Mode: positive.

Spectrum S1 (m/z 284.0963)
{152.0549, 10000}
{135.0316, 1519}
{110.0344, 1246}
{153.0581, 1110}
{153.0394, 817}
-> Ion C10H14N5O5+, likely [M+H]+ of C10H13N5O5; structure open. Likely class: Purine nucleosides. Confidence 1.00. tR 40 s.
Fragment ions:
- m/z 110.0344 C4H4N3O+
- m/z 153.0394 C5H5N4O2+
Chance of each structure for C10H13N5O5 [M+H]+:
- Guanosine, Nc1nc2c(ncn2C2OC(CO)C(O)C2O)c(=O)[nH]1: 43%
- something else: 57%

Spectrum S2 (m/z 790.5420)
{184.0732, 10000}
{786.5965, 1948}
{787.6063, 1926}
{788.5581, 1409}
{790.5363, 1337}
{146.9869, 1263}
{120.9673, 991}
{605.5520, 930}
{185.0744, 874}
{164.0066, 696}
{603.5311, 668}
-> Tentative composition C45H77NO8P+. tR 607 s.
Fragment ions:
- m/z 120.9673 C2H2O4P+
- m/z 605.5520 C39H73O4+
- m/z 790.5363 precursor

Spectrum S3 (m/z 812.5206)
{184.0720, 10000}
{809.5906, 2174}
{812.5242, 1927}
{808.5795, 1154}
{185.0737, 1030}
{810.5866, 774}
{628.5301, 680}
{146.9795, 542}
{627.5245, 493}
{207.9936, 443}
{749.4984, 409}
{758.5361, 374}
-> Composition C45H76NNaO8P+; not identified further. Likely class: Glycerophospholipids. Another ion of the same compound would help confirm this. Confidence 0.96. tR 610 s.

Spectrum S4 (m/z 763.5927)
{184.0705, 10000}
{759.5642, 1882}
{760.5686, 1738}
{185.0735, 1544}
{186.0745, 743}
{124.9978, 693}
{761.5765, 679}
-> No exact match. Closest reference: PC 32:0 ([M+H]+ 734.5694), shifted by +29.0265 (+CH3N). Formula C41H83N2O8P, [M+H]+. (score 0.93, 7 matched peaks). tR 635 s.

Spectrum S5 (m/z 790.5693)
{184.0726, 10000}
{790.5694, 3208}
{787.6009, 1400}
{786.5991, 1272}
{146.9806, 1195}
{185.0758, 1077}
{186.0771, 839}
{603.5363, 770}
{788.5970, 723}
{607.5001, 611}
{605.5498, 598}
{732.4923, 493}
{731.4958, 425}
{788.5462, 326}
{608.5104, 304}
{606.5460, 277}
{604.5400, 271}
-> Composition C44H82NNaO7P+; not identified further. Likely class: Glycerophospholipids. Another ion of the same compound would help confirm this. Confidence 0.91. tR 675 s.
Fragment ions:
- m/z 146.9806 C2H5NaO4P+
- m/z 731.4958 C41H73NaO7P+
- m/z 732.4923 C40H72NNaO7P+
- m/z 790.5694 precursor

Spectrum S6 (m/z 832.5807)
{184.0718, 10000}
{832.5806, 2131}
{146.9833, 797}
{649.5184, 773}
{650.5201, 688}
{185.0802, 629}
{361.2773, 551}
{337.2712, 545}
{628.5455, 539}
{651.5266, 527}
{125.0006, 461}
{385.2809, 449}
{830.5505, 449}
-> Composition C46H84NNaO8P+; not identified further. Another ion of the same compound would help confirm this. Confidence 0.92. tR 705 s.
Fragment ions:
- m/z 385.2809 C20H43NaO3P+
- m/z 832.5806 precursor

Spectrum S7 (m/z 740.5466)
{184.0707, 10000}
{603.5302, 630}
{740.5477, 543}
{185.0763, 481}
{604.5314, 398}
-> Composition C40H80NNaO7P+; not identified further. Another ion of the same compound would help confirm this. Confidence 0.91. tR 708 s.

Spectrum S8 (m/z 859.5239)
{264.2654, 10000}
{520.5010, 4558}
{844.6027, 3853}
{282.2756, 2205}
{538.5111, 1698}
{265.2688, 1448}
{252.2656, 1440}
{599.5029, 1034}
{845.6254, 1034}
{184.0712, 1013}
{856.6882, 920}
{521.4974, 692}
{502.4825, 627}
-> Not annotated. tR 712 s.

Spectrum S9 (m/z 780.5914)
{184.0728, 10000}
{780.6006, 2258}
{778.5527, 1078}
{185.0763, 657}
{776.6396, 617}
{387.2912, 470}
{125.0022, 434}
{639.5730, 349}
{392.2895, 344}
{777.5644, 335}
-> Composition C45H83NO7P+; not identified further. Confidence 0.94. tR 715 s.
Fragment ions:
- m/z 387.2912 C25H39O3+

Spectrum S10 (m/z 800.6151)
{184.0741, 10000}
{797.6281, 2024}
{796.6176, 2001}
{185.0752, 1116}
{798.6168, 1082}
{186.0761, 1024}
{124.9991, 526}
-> Composition C45H87NO8P+; not identified further. Confidence 1.00. tR 717 s.

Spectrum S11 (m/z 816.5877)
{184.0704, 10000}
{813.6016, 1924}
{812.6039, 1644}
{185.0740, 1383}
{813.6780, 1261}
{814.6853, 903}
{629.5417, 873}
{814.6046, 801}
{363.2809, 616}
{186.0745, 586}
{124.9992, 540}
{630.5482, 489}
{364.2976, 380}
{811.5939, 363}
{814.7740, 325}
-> Composition C46H84NNaO7P+; not identified further. Likely class: Glycerophospholipids. Another ion of the same compound would help confirm this. Confidence 0.93. tR 719 s.

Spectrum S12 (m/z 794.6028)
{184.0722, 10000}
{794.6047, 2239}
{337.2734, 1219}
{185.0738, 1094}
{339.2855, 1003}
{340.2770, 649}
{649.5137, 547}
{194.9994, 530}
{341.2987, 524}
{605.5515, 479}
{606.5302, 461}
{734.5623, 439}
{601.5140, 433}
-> Composition C44H86NNaO7P+; not identified further. Another ion of the same compound would help confirm this. Confidence 0.97. tR 743 s.

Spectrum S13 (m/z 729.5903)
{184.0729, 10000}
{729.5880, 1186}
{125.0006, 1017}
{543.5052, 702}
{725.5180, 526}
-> [M+H]+ of SM 36:2;O2, C41H81N2O6P. Confidence 0.93. tR 980 s.

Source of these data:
Sample origin: Homo sapiens
MS platform: maXis
Material: lung tissue
Extract: ethyl acetate:methanol:water 2:2:1
Clinical group: cystic fibrosis
Title: Cystic Fibrosis Human lung tissue
MassIVE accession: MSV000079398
